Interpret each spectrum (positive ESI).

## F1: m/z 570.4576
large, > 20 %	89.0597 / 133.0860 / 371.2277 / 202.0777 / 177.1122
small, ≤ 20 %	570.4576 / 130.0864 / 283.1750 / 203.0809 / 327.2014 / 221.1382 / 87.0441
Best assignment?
Likely formula C29H60O9 ([M+NH4]+, ion C29H64NO9+). Class: Organooxygen compounds. RT = 651 s.
Annotated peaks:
  570.4576 = C29H64NO9+ (precursor)
  371.2277 = C16H35O9+
  327.2014 = C14H31O8+
  283.1750 = C12H27O7+
  221.1382 = C10H21O5+
  177.1122 = C8H17O4+
  133.0860 = C6H13O3+
  89.0597 = C4H9O2+
Possible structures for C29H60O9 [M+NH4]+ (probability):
  CCCCCCCCCCCC(C)OCCOCCOCCOCCOCCOCCOCCOCCO 0.26
  CCCCCCCCCCCCCOCCOCCOCCOCCOCCOCCOCCOCCO 0.14
  CCCCCCCCCCC(CC)OCCOCCOCCOCCOCCOCCOCCOCCO (in silico) 0.04
  CCCCCCC(CCCCCC)OCCOCCOCCOCCOCCOCCOCCOCCO (in silico) 0.03
  not listed 0.53

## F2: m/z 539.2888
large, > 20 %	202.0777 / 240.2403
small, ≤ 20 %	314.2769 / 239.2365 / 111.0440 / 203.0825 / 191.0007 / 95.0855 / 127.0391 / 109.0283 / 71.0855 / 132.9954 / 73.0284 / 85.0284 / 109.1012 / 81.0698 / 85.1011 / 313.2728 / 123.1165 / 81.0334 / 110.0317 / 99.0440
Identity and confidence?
Composition C25H47O10S+; not identified further. This ion alone may not settle the call. RT = 651 s.
Annotated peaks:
  313.2728 = C19H37O3+
  239.2365 = C16H31O+
  191.0007 = C6H7O5S+
  132.9954 = C4H5O3S+
  127.0391 = C6H7O3+
  123.1165 = C9H15+
  111.0440 = C6H7O2+
  109.1012 = C8H13+
  109.0283 = C6H5O2+
  99.0440 = C5H7O2+
  95.0855 = C7H11+
  85.1011 = C6H13+
  85.0284 = C4H5O2+
  81.0698 = C6H9+
  81.0334 = C5H5O+
  73.0284 = C3H5O2+
  71.0855 = C5H11+

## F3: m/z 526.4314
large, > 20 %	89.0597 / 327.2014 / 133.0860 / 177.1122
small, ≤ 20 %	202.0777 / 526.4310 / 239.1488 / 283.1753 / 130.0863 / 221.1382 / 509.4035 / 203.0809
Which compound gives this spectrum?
Likely formula C27H56O8 ([M+NH4]+, ion C27H60NO8+). Class: Organooxygen compounds. RT = 653 s.
Annotated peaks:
  526.4310 = C27H60NO8+ (precursor)
  327.2014 = C14H31O8+
  283.1753 = C12H27O7+
  239.1488 = C10H23O6+
Possible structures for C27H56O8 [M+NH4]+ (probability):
  CCCCCCCCCCCCCOCCOCCOCCOCCOCCOCCOCCO 0.19
  CCCCCCCCCCCC(C)OCCOCCOCCOCCOCCOCCOCCO (in silico) 0.10
  not listed 0.71

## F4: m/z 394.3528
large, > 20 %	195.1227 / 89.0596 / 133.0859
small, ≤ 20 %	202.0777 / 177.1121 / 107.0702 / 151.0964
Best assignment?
Likely formula C21H44O5 ([M+NH4]+, ion C21H48NO5+). RT = 654 s.
Annotated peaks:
  195.1227 = C8H19O5+
  151.0964 = C6H15O4+
  107.0702 = C4H11O3+
Possible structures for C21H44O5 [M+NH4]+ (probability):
  2-[2-[2-(2-tridecoxyethoxy)ethoxy]ethoxy]ethanol, CCCCCCCCCCCCCOCCOCCOCCOCCO 0.13
  2-[2-[2-(2-tridecan-7-yloxyethoxy)ethoxy]ethoxy]ethanol, CCCCCCC(CCCCCC)OCCOCCOCCOCCO 0.06
  CCCCCCCCCCCC(C)OCCOCCOCCOCCO (in silico) 0.04
  not listed 0.77

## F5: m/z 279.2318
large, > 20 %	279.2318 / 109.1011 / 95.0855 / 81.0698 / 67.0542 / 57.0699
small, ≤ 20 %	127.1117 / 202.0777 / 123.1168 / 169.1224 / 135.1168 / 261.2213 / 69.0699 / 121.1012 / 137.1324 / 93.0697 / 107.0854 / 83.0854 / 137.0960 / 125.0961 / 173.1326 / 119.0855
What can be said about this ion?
Composition C18H31O2+; not identified further. RT = 657 s.
Annotated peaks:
  279.2318 = C18H31O2+ (precursor)
  261.2213 = C18H29O+ (loss of H2O)
  169.1224 = C10H17O2+
  137.1324 = C10H17+
  137.0960 = C9H13O+
  135.1168 = C10H15+
  127.1117 = C8H15O+
  125.0961 = C8H13O+
  123.1168 = C9H15+
  119.0855 = C9H11+
  109.1011 = C8H13+
  107.0854 = C8H11+
  95.0855 = C7H11+
  93.0697 = C7H9+
  83.0854 = C6H11+
  81.0698 = C6H9+
  69.0699 = C5H9+
  67.0542 = C5H7+
  57.0699 = C4H9+

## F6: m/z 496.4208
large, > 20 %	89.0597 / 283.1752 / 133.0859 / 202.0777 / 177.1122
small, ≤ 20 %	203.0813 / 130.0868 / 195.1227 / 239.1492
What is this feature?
Likely formula C26H54O7 ([M+NH4]+, ion C26H58NO7+). RT = 670 s.
Annotated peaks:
  283.1752 = C12H27O7+
  239.1492 = C10H23O6+
  195.1227 = C8H19O5+
Possible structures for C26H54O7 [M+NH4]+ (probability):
  3,6,9,12,15,18-Hexaoxadotriacontan-1-ol, CCCCCCCCCCCCCCOCCOCCOCCOCCOCCOCCO 0.30
  CCCCCCCCCCCCC(C)OCCOCCOCCOCCOCCOCCO (in silico) 0.07
  not listed 0.63

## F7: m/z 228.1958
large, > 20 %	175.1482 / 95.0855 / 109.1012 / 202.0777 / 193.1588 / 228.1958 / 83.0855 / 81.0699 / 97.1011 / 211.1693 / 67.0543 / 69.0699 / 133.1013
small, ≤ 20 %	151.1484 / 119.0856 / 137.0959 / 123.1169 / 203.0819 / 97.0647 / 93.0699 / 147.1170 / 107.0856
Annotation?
Composition C13H26NO2+; not identified further. Class: Fatty Acyls. RT = 685 s.
Annotated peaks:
  228.1958 = C13H26NO2+ (precursor)
  211.1693 = C13H23O2+ (loss of NH3)
  193.1588 = C13H21O+ (loss of H2O + NH3)
  175.1482 = C13H19+ (loss of 2 H2O + NH3)
  151.1484 = C11H19+ (loss of C2H7NO2)
  147.1170 = C11H15+ (loss of C2H11NO2)
  133.1013 = C10H13+ (loss of C3H13NO2)
  123.1169 = C9H15+
  119.0856 = C9H11+
  109.1012 = C8H13+
  107.0856 = C8H11+
  97.1011 = C7H13+
  97.0647 = C6H9O+
  95.0855 = C7H11+
  93.0699 = C7H9+
  83.0855 = C6H11+
  81.0699 = C6H9+
  69.0699 = C5H9+
  67.0543 = C5H7+

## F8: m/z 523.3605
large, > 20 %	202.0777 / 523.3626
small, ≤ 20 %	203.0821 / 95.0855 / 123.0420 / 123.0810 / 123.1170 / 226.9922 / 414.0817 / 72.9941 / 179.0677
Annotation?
Unknown. RT = 688 s

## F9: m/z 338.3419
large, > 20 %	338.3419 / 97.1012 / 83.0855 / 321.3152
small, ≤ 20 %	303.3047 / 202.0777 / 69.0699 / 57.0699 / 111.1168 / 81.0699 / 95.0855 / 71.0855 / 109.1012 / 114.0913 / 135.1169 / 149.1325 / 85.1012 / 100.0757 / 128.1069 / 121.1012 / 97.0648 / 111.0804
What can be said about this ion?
Composition C22H44NO+; not identified further. Class: Fatty Acyls. RT = 691 s.
Annotated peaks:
  338.3419 = C22H44NO+ (precursor)
  321.3152 = C22H41O+ (loss of NH3)
  303.3047 = C22H39+ (loss of H2O + NH3)
  149.1325 = C11H17+
  135.1169 = C10H15+
  128.1069 = C7H14NO+
  114.0913 = C6H12NO+
  111.1168 = C8H15+
  111.0804 = C7H11O+
  109.1012 = C8H13+
  100.0757 = C5H10NO+
  97.1012 = C7H13+
  97.0648 = C6H9O+
  95.0855 = C7H11+
  85.1012 = C6H13+
  83.0855 = C6H11+
  81.0699 = C6H9+
  71.0855 = C5H11+
  69.0699 = C5H9+
  57.0699 = C4H9+

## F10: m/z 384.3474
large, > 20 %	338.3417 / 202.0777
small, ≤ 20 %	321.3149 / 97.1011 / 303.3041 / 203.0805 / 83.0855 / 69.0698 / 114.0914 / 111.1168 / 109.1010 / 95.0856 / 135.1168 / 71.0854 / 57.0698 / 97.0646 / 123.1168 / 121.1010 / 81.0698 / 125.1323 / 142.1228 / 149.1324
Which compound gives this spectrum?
Likely formula C23H45NO3 ([M+H]+, ion C23H46NO3+). RT = 692 s.
Annotated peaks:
  338.3417 = C22H44NO+ (loss of CH2O2)
  321.3149 = C22H41O+ (loss of CH5NO2)
  303.3041 = C22H39+ (loss of CH7NO3)
  135.1168 = C10H15+
  114.0914 = C6H12NO+
  111.1168 = C8H15+
  109.1010 = C8H13+
  97.1011 = C7H13+
  97.0646 = C6H9O+
  95.0856 = C7H11+
  83.0855 = C6H11+
  71.0854 = C5H11+
  69.0698 = C5H9+
  57.0698 = C4H9+

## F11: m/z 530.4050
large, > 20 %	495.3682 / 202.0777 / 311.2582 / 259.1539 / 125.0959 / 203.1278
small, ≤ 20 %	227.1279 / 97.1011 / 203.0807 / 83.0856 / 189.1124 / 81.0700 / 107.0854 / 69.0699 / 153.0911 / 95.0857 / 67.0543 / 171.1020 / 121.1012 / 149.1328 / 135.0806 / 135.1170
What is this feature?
Likely formula C29H52O7 ([M+NH4]+, ion C29H56NO7+). Class: Glycerolipids. RT = 693 s.
Annotated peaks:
  495.3682 = C29H51O6+ (loss of H2O + NH3)
  311.2582 = C19H35O3+
  259.1539 = C13H23O5+
  227.1279 = C12H19O4+
  203.1278 = C10H19O4+
  189.1124 = C9H17O4+
  171.1020 = C9H15O3+
  153.0911 = C9H13O2+
  149.1328 = C11H17+
  135.1170 = C10H15+
  135.0806 = C9H11O+
  125.0959 = C8H13O+
  107.0854 = C8H11+
  97.1011 = C7H13+
  95.0857 = C7H11+
  83.0856 = C6H11+
  81.0700 = C6H9+
  69.0699 = C5H9+
  67.0543 = C5H7+

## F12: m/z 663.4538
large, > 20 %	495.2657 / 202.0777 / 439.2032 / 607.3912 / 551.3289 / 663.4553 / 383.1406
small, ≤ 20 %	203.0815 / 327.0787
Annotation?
Level 3: C42H63O4P | [M+H]+ | Tris(2,4-di-tert-butylphenyl)phosphate or isomer | CC(C)(C)c1ccc(OP(=O)(Oc2ccc(C(C)(C)C)cc2C(C)(C)C)Oc2ccc(C(C)(C)C)cc2C(C)(C)C)c(C(C)(C)C)c1. Belongs to Organic acids and derivatives / Organic phosphoric acids and derivatives. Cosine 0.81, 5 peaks. RT = 696 s.
Annotated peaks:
  663.4553 = C42H64O4P+ (precursor)
  607.3912 = C38H56O4P+ (loss of C4H8)
  551.3289 = C34H48O4P+
  495.2657 = C30H40O4P+
  439.2032 = C26H32O4P+
  383.1406 = C22H24O4P+

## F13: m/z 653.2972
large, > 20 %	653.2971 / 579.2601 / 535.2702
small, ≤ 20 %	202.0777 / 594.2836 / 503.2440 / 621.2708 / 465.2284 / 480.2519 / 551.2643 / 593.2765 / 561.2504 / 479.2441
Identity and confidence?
Likely formula C37H40N4O7 ([M+H]+, ion C37H41N4O7+). Class: Tetrapyrroles and derivatives. RT = 704 s.
Annotated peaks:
  653.2971 = C37H41N4O7+ (precursor)
  621.2708 = C36H37N4O6+ (loss of CH4O)
  593.2765 = C35H37N4O5+ (loss of C2H4O2)
  579.2601 = C34H35N4O5+ (loss of C3H6O2)
  561.2504 = C34H33N4O4+ (loss of C3H8O3)
  551.2643 = C33H35N4O4+
Possible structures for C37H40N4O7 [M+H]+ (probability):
  C=Cc1c(C)c2cc3nc(c4c5nc(cc6[nH]c(cc1[nH]2)c(C)c6CC)C(C)=C5C(=O)OC4(OC)C(=O)OC)C(CCC(=O)OC)C3C 0.30
  C=Cc1c2[nH]c(c1C)C=C1N=C(C(=C(O)C(=O)OC)C3=NC(=CC4=NC(=C2)C(C)=C4CC)C(C)=C3C(=O)OC)C(CCC(=O)OC)C1C 0.24
  CCC1=C(C=O)c2cc3[nH]c(cc4nc(c5c6[nH]c(cc1n2)c(C)c6C(=O)C5(OC)C(=O)OC)C(CCC(=O)OC)C4C)c(C)c3CC (in silico) 0.03
  not listed 0.43

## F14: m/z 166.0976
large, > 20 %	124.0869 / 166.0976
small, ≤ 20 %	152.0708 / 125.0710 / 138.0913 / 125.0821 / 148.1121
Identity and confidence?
Likely formula C8H11N3O ([M+H]+, ion C8H12N3O+). RT = 710 s.
Annotated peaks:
  166.0976 = C8H12N3O+ (precursor)
  125.0710 = C6H9N2O+ (loss of C2H3N)
  124.0869 = C6H10N3+ (loss of C2H2O)
Possible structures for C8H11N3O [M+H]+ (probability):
  N-(2,5-dimethylpyrimidin-4-yl)acetamide, CC(=O)Nc1nc(C)ncc1C (in silico) 0.08
  N-(2,6-dimethylpyrimidin-4-yl)acetamide, CC(=O)Nc1cc(C)nc(C)n1 (in silico) 0.06
  N-(4,6-dimethylpyrimidin-2-yl)acetamide, CC(=O)Nc1nc(C)cc(C)n1 0.06
  not listed 0.80

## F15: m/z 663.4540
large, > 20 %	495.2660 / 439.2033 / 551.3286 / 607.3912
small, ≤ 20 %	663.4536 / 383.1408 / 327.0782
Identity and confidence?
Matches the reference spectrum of Tris(2,4-di-tert-butylphenyl)phosphate. Formula C42H63O4P, ion [M+H]+, structure CC(C)(C)c1ccc(OP(=O)(Oc2ccc(C(C)(C)C)cc2C(C)(C)C)Oc2ccc(C(C)(C)C)cc2C(C)(C)C)c(C(C)(C)C)c1. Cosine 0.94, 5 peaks. RT = 727 s.
Annotated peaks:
  663.4536 = C42H64O4P+ (precursor)
  607.3912 = C38H56O4P+ (loss of C4H8)
  551.3286 = C34H48O4P+
  495.2660 = C30H40O4P+
  439.2033 = C26H32O4P+
  383.1408 = C22H24O4P+

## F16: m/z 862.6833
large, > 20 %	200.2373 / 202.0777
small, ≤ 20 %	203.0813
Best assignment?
Unknown. RT = 731 s

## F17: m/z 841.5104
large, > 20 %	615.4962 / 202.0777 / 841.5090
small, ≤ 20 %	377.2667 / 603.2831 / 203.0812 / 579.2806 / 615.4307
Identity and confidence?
Not annotated. RT = 735 s

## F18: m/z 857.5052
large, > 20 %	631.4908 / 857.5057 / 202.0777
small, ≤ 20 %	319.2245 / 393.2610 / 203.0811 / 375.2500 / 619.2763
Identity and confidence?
Not annotated. RT = 740 s

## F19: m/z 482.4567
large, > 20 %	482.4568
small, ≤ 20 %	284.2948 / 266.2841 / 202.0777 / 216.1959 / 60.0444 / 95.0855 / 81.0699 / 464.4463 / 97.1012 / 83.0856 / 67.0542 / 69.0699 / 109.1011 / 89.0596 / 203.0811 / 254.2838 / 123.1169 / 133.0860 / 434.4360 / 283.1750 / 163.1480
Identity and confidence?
Composition C30H60NO3+; not identified further. Class: Sphingolipids. RT = 744 s.
Annotated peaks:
  482.4568 = C30H60NO3+ (precursor)
  464.4463 = C30H58NO2+ (loss of H2O)
  434.4360 = C29H56NO+ (loss of CH4O2)
  284.2948 = C18H38NO+
  266.2841 = C18H36N+
  254.2838 = C17H36N+
  216.1959 = C12H26NO2+
  163.1480 = C12H19+
  123.1169 = C9H15+
  109.1011 = C8H13+
  97.1012 = C7H13+
  95.0855 = C7H11+
  83.0856 = C6H11+
  81.0699 = C6H9+
  69.0699 = C5H9+
  67.0542 = C5H7+
  60.0444 = C2H6NO+

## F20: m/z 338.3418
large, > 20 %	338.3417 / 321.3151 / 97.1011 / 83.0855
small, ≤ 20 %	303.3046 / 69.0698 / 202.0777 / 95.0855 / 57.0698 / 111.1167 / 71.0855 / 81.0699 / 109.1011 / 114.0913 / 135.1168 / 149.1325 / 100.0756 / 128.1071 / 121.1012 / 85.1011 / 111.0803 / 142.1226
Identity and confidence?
Likely formula C22H43NO ([M+H]+, ion C22H44NO+). Class: Fatty Acyls. RT = 748 s.
Annotated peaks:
  338.3417 = C22H44NO+ (precursor)
  321.3151 = C22H41O+ (loss of NH3)
  303.3046 = C22H39+ (loss of H2O + NH3)
  149.1325 = C11H17+
  142.1226 = C8H16NO+
  135.1168 = C10H15+
  128.1071 = C7H14NO+
  114.0913 = C6H12NO+
  111.1167 = C8H15+
  111.0803 = C7H11O+
  109.1011 = C8H13+
  100.0756 = C5H10NO+
  97.1011 = C7H13+
  95.0855 = C7H11+
  85.1011 = C6H13+
  83.0855 = C6H11+
  81.0699 = C6H9+
  71.0855 = C5H11+
  69.0698 = C5H9+
  57.0698 = C4H9+

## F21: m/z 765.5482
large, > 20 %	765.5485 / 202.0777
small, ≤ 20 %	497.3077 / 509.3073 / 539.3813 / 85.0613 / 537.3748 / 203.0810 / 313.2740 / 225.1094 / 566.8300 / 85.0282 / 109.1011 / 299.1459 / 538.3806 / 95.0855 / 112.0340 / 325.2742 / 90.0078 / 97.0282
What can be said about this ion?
No confident match or formula. RT = 749 s

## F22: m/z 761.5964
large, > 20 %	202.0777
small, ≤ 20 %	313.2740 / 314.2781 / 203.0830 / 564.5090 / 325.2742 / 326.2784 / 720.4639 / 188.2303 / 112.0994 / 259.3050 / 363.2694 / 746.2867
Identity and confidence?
No confident match or formula. RT = 749 s

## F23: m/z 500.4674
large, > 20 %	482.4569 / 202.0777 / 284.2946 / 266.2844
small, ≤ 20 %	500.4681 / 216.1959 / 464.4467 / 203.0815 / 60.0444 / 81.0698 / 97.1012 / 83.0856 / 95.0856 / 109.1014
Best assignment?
Composition C30H62NO4+; not identified further. Class: Sphingolipids. RT = 757 s.
Annotated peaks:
  500.4681 = C30H62NO4+ (precursor)
  482.4569 = C30H60NO3+ (loss of H2O)
  464.4467 = C30H58NO2+ (loss of 2 H2O)
  284.2946 = C18H38NO+
  266.2844 = C18H36N+
  216.1959 = C12H26NO2+
  97.1012 = C7H13+
  81.0698 = C6H9+
  60.0444 = C2H6NO+

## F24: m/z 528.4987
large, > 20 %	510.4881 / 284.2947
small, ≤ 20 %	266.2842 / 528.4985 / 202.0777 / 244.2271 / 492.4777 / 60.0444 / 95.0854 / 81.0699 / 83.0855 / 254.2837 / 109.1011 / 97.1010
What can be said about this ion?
Composition C32H66NO4+; not identified further. Class: Sphingolipids. RT = 793 s.
Annotated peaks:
  528.4985 = C32H66NO4+ (precursor)
  510.4881 = C32H64NO3+ (loss of H2O)
  492.4777 = C32H62NO2+ (loss of 2 H2O)
  284.2947 = C18H38NO+
  266.2842 = C18H36N+
  244.2271 = C14H30NO2+
  95.0854 = C7H11+
  81.0699 = C6H9+
  60.0444 = C2H6NO+

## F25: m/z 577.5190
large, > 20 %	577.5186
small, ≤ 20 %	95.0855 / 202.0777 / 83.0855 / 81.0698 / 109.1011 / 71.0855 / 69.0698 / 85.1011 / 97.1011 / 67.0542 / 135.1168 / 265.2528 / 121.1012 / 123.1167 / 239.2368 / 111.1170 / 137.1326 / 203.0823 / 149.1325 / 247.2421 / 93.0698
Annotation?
Composition C37H69O4+; not identified further. Class: Glycerolipids. RT = 806 s.
Annotated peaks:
  577.5186 = C37H69O4+ (precursor)
  265.2528 = C18H33O+
  247.2421 = C18H31+
  239.2368 = C16H31O+
  149.1325 = C11H17+
  137.1326 = C10H17+
  135.1168 = C10H15+
  123.1167 = C9H15+
  111.1170 = C8H15+
  109.1011 = C8H13+
  97.1011 = C7H13+
  95.0855 = C7H11+
  93.0698 = C7H9+
  85.1011 = C6H13+
  83.0855 = C6H11+
  81.0698 = C6H9+
  71.0855 = C5H11+
  69.0698 = C5H9+
  67.0542 = C5H7+

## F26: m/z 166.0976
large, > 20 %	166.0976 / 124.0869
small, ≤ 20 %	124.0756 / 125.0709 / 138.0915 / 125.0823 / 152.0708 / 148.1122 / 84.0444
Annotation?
Likely formula C8H11N3O ([M+H]+, ion C8H12N3O+). Class: Organonitrogen compounds. RT = 808 s.
Annotated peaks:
  166.0976 = C8H12N3O+ (precursor)
  125.0709 = C6H9N2O+ (loss of C2H3N)
  124.0869 = C6H10N3+ (loss of C2H2O)
  124.0756 = C7H10NO+ (loss of CH2N2)
  84.0444 = C4H6NO+ (loss of C4H6N2)
Possible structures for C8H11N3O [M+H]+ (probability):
  N-(2,5-dimethylpyrimidin-4-yl)acetamide, CC(=O)Nc1nc(C)ncc1C (in silico) 0.08
  N-(2,6-dimethylpyrimidin-4-yl)acetamide, CC(=O)Nc1cc(C)nc(C)n1 (in silico) 0.06
  N-(4,6-dimethylpyrimidin-2-yl)acetamide, CC(=O)Nc1nc(C)cc(C)n1 0.06
  not listed 0.80

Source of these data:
Listed for the study as a whole: Synechococcus, environmental samples
Instrument: Orbitrap Exploris 480
Material: DOM extract with high algal extract (45 ug)
Method: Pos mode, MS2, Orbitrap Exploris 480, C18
Dataset: DOM Interlab Ring Trial LCMS - Lab 26
Tags: LCMS, DOM, Algal, Interlab
